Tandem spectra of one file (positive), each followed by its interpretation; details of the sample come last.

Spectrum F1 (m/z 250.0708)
53.0394 9 C4H5+
54.8939 1
78.0348 2
81.0343 5 C5H5O+
93.1032 1
96.0457 1
97.0287 9 C5H5O2+
99.0446 2
106.0291 40 C6H4NO+
109.0287 11 C6H5O2+
111.9531 1
124.0394 100 C6H6NO2+
127.0391 12 C6H7O3+
185.2065 1
190.1230 2
250.0720 5 C12H12NO5+ (precursor)
Best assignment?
The ion is best explained as C12H12NO5+. RT 429 s.

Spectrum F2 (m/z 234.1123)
55.0186 5 C3H3O+
69.9392 2
81.1017 2
86.1236 2
87.0444 8 C4H7O2+
92.0307 2
109.1410 2
112.0755 2
115.0392 100 C5H7O3+
116.0119 2
117.9240 2
120.0810 15 C8H10N+
146.1142 2
157.0641 2
174.0914 5 C11H12NO+ (C2H4O2 lost)
184.0758 3
202.0862 40 C12H12NO2+ (CH4O lost)
Which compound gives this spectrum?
Composition C13H16NO3+; not identified further. RT 429 s.
Candidates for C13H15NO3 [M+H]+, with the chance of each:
  18% methyl 4-(2,3-dihydroindol-1-yl)-4-oxobutanoate, COC(=O)CCC(=O)N1CCc2ccccc21
  6% COC(=O)CCC(=O)NC=Cc1ccccc1 (in silico)
  76% other

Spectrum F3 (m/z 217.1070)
55.0550 9 C4H7+
67.0548 2
73.0289 1
83.0497 13 C5H7O+
83.0863 4 C6H11+
85.0653 5 C5H9O+
87.0446 4 C4H7O2+
89.0238 4 C3H5O3+
89.0602 5 C4H9O2+
101.0601 9 C5H9O2+
111.0444 41 C6H7O2+
111.0808 2
113.0602 1
127.0754 6 C7H11O2+ (C3H6O3 lost)
129.0549 6 C6H9O3+ (C4H8O2 lost)
137.0599 1
155.0703 100 C8H11O3+ (C2H6O2 lost)
173.0809 39 C8H13O4+ (C2H4O lost)
199.0964 5 C10H15O4+ (H2O lost)
217.1071 45 C10H17O5+ (precursor)
What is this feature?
Composition C10H17O5+; not identified further. RT 430 s.

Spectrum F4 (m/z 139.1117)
53.9439 2
55.0186 3 C3H3O+ (C6H12 lost)
55.0551 17 C4H7+ (C5H8O lost)
56.9430 15
56.9655 16
57.9355 4
67.0548 8 C5H7+ (C4H8O lost)
69.0342 2 C4H5O+ (C5H10 lost)
69.0706 20 C5H9+ (C4H6O lost)
72.9378 16
79.0547 10 C6H7+ (C3H8O lost)
81.0703 16 C6H9+ (C3H6O lost)
83.0497 15 C5H7O+ (C4H8 lost)
90.9480 4
91.0547 2 C7H7+ (C2H8O lost)
93.0703 36 C7H9+ (C2H6O lost)
95.0494 8 C6H7O+ (C3H8 lost)
95.0859 35 C7H11+ (C2H4O lost)
97.0651 23 C6H9O+ (C3H6 lost)
111.0447 3
111.0808 3 C7H11O+ (C2H4 lost)
113.9639 27
116.9720 10
121.0481 8
121.1014 31 C9H13+ (H2O lost)
122.0682 3
131.9742 4
139.1118 100 C9H15O+ (precursor)
What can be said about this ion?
Composition C9H15O+; not identified further. RT 431 s.

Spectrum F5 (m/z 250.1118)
69.0705 12 C5H9+
106.0288 4
124.0394 7
134.0458 1
165.0232 2
182.0494 100 C6H8N5S+ (C5H8 lost)
194.0493 31 C7H8N5S+ (C4H8 lost)
250.1120 38 C11H16N5S+ (precursor)
Which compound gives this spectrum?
Likely formula C11H15N5S ([M+H]+, ion C11H16N5S+). RT 433 s.
Candidates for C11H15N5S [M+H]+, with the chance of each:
  37% N-(3-methylbut-2-enyl)-2-methylsulfanyl-7H-purin-6-amine, CSc1nc(NCC=C(C)C)c2[nH]cnc2n1
  63% other

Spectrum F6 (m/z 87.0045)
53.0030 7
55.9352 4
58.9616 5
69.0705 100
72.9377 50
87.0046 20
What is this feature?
Not annotated. RT 435 s.

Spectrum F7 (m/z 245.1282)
50.9056 1
70.0656 3 C4H8N+
83.0608 4 C4H7N2+
103.0541 8 C8H7+
109.1013 2
121.0649 48 C8H9O+
131.0491 19 C9H7O+
135.0802 6 C9H11O+
163.0751 5 C10H11O2+ (C4H6N2 lost)
222.8265 2
230.0780 2
245.1282 100 C14H17N2O2+ (precursor)
Annotation?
Composition C14H17N2O2+; not identified further. RT 435 s.

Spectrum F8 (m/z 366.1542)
55.0549 6 C4H7+
83.0497 11 C5H7O+
86.0966 7 C5H12N+
100.0397 5 C4H6NO2+
101.0234 11 C4H5O3+
106.0294 11 C6H4NO+
113.0600 11 C6H9O2+
122.9378 6
126.8746 6
136.0757 100 C8H10NO+
190.1225 11 C12H16NO+
200.0715 8 C12H10NO2+
218.0809 81
236.0921 25 C12H14NO4+
291.1355 6
363.8329 6
What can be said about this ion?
Composition C18H24NO7+; not identified further. RT 437 s.

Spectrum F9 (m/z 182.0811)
91.0550 3 C7H7+ (C2H5NO3 lost)
94.0657 5
119.0493 15 C8H7O+ (CH5NO2 lost)
122.0602 11
123.0442 27 C7H7O2+ (C2H5NO lost)
136.0757 100 C8H10NO+ (CH2O2 lost)
147.0438 18 C9H7O2+ (H2O + NH3 lost)
165.0545 40 C9H9O3+ (NH3 lost)
171.9491 4
182.0813 37 C9H12NO3+ (precursor)
What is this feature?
C9H11NO3, seen as [M+H]+. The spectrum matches Tyrosine, NC(Cc1ccc(O)cc1)C(=O)O (MSI level 2). Class: Organic acids and derivatives / Carboxylic acids and derivatives. RT 438 s.

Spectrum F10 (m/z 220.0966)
68.0502 4 C4H6N+
72.0451 4
79.0548 1
91.0545 4 C7H7+
103.0544 3
105.0703 21 C8H9+
107.0495 8 C7H7O+
118.0653 1
120.0809 10 C8H10N+
121.0650 16 C8H9O+ (C4H5NO2 lost)
129.0699 7 C10H9+ (C2H5NO3 lost)
130.0653 12 C9H8N+ (C3H6O3 lost)
131.0493 6 C9H7O+ (C3H7NO2 lost)
144.0806 2
145.0648 1
146.0964 13 C10H12N+ (C2H2O3 lost)
156.0808 10 C11H10N+ (CH2O2 + H2O lost)
157.0641 1
160.0756 2
174.0914 100 C11H12NO+ (CH2O2 lost)
176.0710 2
192.1018 2
220.0968 52 C12H14NO3+ (precursor)
Best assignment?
Composition C12H14NO3+; not identified further. Class: Carboxylic acids and derivatives. RT 438 s.

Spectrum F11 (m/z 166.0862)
69.0343 4
74.0246 16 C2H4NO2+ (C7H8 lost)
77.0917 4
102.0554 4 C4H8NO2+ (C5H4 lost)
103.0550 5 C8H7+ (CH5NO2 lost)
110.0498 4
115.9646 9
120.0810 100 C8H10N+ (CH2O2 lost)
121.0659 5 C8H9O+ (CH3NO lost)
137.0599 10 C8H9O2+ (CH3N lost)
142.9671 40
149.0603 5 C9H9O2+ (NH3 lost)
166.0871 79 C9H12NO2+ (precursor)
Identity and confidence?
Composition C9H12NO2+; not identified further. RT 439 s.
Candidates, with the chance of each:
  30% Cinnamic acid, O=C(O)C=Cc1ccccc1 as [M+NH4]+
  5% Phenylalanine, NC(Cc1ccccc1)C(=O)O as [M+H]+
  65% other

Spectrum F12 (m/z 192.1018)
87.8972 2
92.0378 5
105.0704 10 C8H9+ (C3H5NO2 lost)
119.0736 3
120.0809 33 C8H10N+ (C3H4O2 lost)
130.0660 4 C9H8N+ (C2H6O2 lost)
132.0808 100 C9H10N+ (C2H4O2 lost)
133.0648 6 C9H9O+ (C2H5NO lost)
135.0816 6 C9H11O+ (C2H3NO lost)
152.1435 2
169.0355 4
192.1019 44 C11H14NO2+ (precursor)
Best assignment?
Composition C11H14NO2+; not identified further. RT 444 s.

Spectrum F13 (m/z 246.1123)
55.0549 1
81.0704 14 C6H9+
109.0651 15 C7H9O+
120.0446 100 C7H6NO+
121.0286 5 C7H5O2+
127.0755 3
246.1116 6 C14H16NO3+ (precursor)
What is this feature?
Composition C14H16NO3+; not identified further. RT 447 s.

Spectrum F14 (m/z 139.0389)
53.0394 4 C4H5+ (C3H2O3 lost)
56.9430 4
56.9655 3
67.0548 1
69.0705 1
72.9378 3
79.0548 1
81.0704 2
83.0497 3
90.9480 1
93.0706 1
95.0496 100 C6H7O+ (CO2 lost)
95.0859 1
97.0651 2
105.0450 2
113.9639 5
116.9723 1
121.0286 45 C7H5O2+ (H2O lost)
121.1015 1
139.0390 35 C7H7O3+ (precursor)
Annotation?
Likely formula C7H6O3 ([M+H]+, ion C7H7O3+). Class: Benzene and substituted derivatives. RT 452 s.
Candidates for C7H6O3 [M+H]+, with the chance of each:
  12% 4-Hydroxybenzoic acid, O=C(O)c1ccc(O)cc1
  5% 3-hydroxybenzoic acid, O=C(O)c1cccc(O)c1
  83% other

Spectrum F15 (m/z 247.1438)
72.0815 21 C4H10N+
86.0968 9 C5H12N+
96.9269 6
121.0286 100 C7H5O2+
188.0707 15 C11H10NO2+ (C3H9N lost)
230.1174 63 C14H16NO2+ (NH3 lost)
247.1442 25 C14H19N2O2+ (precursor)
Identity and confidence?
Composition C14H19N2O2+; not identified further. RT 453 s.

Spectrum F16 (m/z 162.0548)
64.9062 1
67.9891 1
80.0532 1
91.0550 2 C7H7+ (C2HNO2 lost)
116.0498 3 C8H6N+ (CH2O2 lost)
118.0654 100 C8H8N+ (CO2 lost)
134.0604 2 C8H8NO+ (CO lost)
144.0446 14 C9H6NO+ (H2O lost)
162.0550 59 C9H8NO2+ (precursor)
Annotation?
Putatively Indole-3-carboxylic acid (C9H7NO2, [M+H]+): O=C(O)c1c[nH]c2ccccc12. Belongs to Organoheterocyclic compounds / Indoles and derivatives. RT 456 s.

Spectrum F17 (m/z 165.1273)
55.0549 3 C4H7+
57.0342 3 C3H5O+
67.0548 11 C5H7+ (C6H10O lost)
69.0341 4 C4H5O+ (C7H12 lost)
69.0704 9 C5H9+ (C6H8O lost)
71.0497 7 C4H7O+ (C7H10 lost)
79.0546 4 C6H7+ (C5H10O lost)
81.0704 27 C6H9+ (C5H8O lost)
85.0653 7 C5H9O+ (C6H8 lost)
91.0546 8 C7H7+ (C4H10O lost)
92.0369 4
93.0701 9 C7H9+ (C4H8O lost)
95.0494 3 C6H7O+ (C5H10 lost)
95.0860 16 C7H11+ (C4H6O lost)
97.0650 5 C6H9O+ (C5H8 lost)
105.0702 23 C8H9+ (C3H8O lost)
107.0858 24 C8H11+ (C3H6O lost)
109.0652 11 C7H9O+ (C4H8 lost)
109.1015 3 C8H13+ (C3H4O lost)
119.0491 3
119.0853 12 C9H11+ (C2H6O lost)
121.1012 13 C9H13+ (C2H4O lost)
123.0441 6
123.0808 15 C8H11O+ (C3H6 lost)
123.1169 8 C9H15+ (C2H2O lost)
137.0961 3 C9H13O+ (C2H4 lost)
147.1168 40 C11H15+ (H2O lost)
165.1274 100 C11H17O+ (precursor)
What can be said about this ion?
Composition C11H17O+; not identified further. Class: Organooxygen compounds. RT 459 s.

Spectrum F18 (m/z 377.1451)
186.1022 2
214.0974 4 C12H12N3O+
229.0973 4
239.0814 3
243.0878 3
244.0953 20 C11H16O6+•
245.1032 2
257.1031 100 C12H17O6+
282.0871 10
300.0983 3
317.1134 1
360.1189 9
377.1447 2 C17H21N4O6+ (precursor)
Best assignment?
[M+H]+ of C17H20N4O6: Riboflavin, Cc1cc2nc3c(=O)[nH]c(=O)nc-3n(CC(O)C(O)C(O)CO)c2cc1C, or an isomer much like it. Class: Pteridines and derivatives. RT 459 s.
Candidates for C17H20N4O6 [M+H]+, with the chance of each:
  49% Riboflavin, Cc1cc2nc3c(=O)[nH]c(=O)nc-3n(CC(O)C(O)C(O)CO)c2cc1C
  51% other

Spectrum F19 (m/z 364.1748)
55.0550 12 C4H7+
58.0649 5 C3H8N+
83.0497 88 C5H7O+
86.0973 8 C5H12N+
97.0289 10 C5H5O2+
107.0494 40 C7H7O+
109.0291 8 C6H5O2+
121.0650 100 C8H9O+
122.0602 91 C7H8NO+
138.0911 6 C8H12NO+
155.9082 7
Which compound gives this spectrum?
Best ion formula, uncertain: C19H26NO6+. RT 460 s.

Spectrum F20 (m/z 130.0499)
59.0499 8 C3H7O+ (C2HNO2 lost)
60.0451 100 C2H6NO+ (C3H2O2 lost)
70.0294 20 C3H4NO+ (C2H4O2 lost)
70.0658 2
70.9425 3
71.0134 2
72.0814 2
78.9975 1
84.0450 7 C4H6NO+ (CH2O2 lost)
84.0811 1
85.0288 8 C4H5O2+ (CH3NO lost)
85.1207 1
87.0047 2
88.0398 56 C3H6NO2+ (C2H2O lost)
88.0764 2
88.9084 2
88.9531 3
89.9404 1
97.0079 3
98.0241 3
102.0553 23 C4H8NO2+ (CO lost)
111.9691 1
130.0502 2 C5H8NO3+ (precursor)
Annotation?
Composition C5H8NO3+; not identified further. Class: Carboxylic acids and derivatives. May be an in-source fragment. RT 465 s.

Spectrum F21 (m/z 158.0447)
59.0498 4
60.0451 65 C2H6NO+ (C4H2O3 lost)
70.0294 9 C3H4NO+ (C3H4O3 lost)
85.0290 5 C4H5O2+ (C2H3NO2 lost)
88.0398 25 C3H6NO2+ (C3H2O2 lost)
98.0241 4 C4H4NO2+ (C2H4O2 lost)
102.0553 100 C4H8NO2+ (C2O2 lost)
113.0236 10 C5H5O3+ (CH3NO lost)
130.0499 3
What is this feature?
Composition C6H8NO4+; not identified further. RT 465 s.

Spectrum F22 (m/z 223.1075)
60.0451 8 C2H6NO+
84.9603 2
88.0398 44 C3H6NO2+
94.0655 68 C6H8N+
102.0553 79 C4H8NO2+
111.0340 1
113.0235 44 C5H5O3+
118.0656 13 C8H8N+
120.0445 15 C7H6NO+
120.0812 2
132.9065 1
136.0757 100 C8H10NO+ (C3H5NO2 lost)
140.1528 1
146.0600 40 C9H8NO+ (C2H7NO2 lost)
155.0702 1
163.0868 14 C9H11N2O+ (C2H4O2 lost)
164.0707 10 C9H10NO2+ (C2H5NO lost)
174.0549 30 C10H8NO2+ (CH7NO lost)
205.0984 1
206.0811 13 C11H12NO3+ (NH3 lost)
223.1083 4 C11H15N2O3+ (precursor)
What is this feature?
Likely formula C11H14N2O3 ([M+H]+, ion C11H15N2O3+). Class: Organooxygen compounds. RT 465 s.
Candidates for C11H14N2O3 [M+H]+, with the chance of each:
  22% methyl 2-amino-4-(2-aminophenyl)-4-oxobutanoate, COC(=O)C(N)CC(=O)c1ccccc1N (in silico)
  78% other

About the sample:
Source: Caenorhabditis elegans
Instrument: Q Exactive HF
Preparation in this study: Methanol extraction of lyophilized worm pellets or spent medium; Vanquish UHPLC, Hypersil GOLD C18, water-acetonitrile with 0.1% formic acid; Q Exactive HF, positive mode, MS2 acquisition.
Study design: Comparative metabolomics of C. elegans mutants lacking lysosome-related organelles (glo-1) or carboxylesterases (cest genes) against wild type, to find which modular ascarosides and glucosides depend on them. Worm body (endo) and spent medium (exo) extracts were analysed.
Method: MS2 acquisition: top5
Genotype: wild type (N2)
Material: worm body (endo-metabolome)
Study: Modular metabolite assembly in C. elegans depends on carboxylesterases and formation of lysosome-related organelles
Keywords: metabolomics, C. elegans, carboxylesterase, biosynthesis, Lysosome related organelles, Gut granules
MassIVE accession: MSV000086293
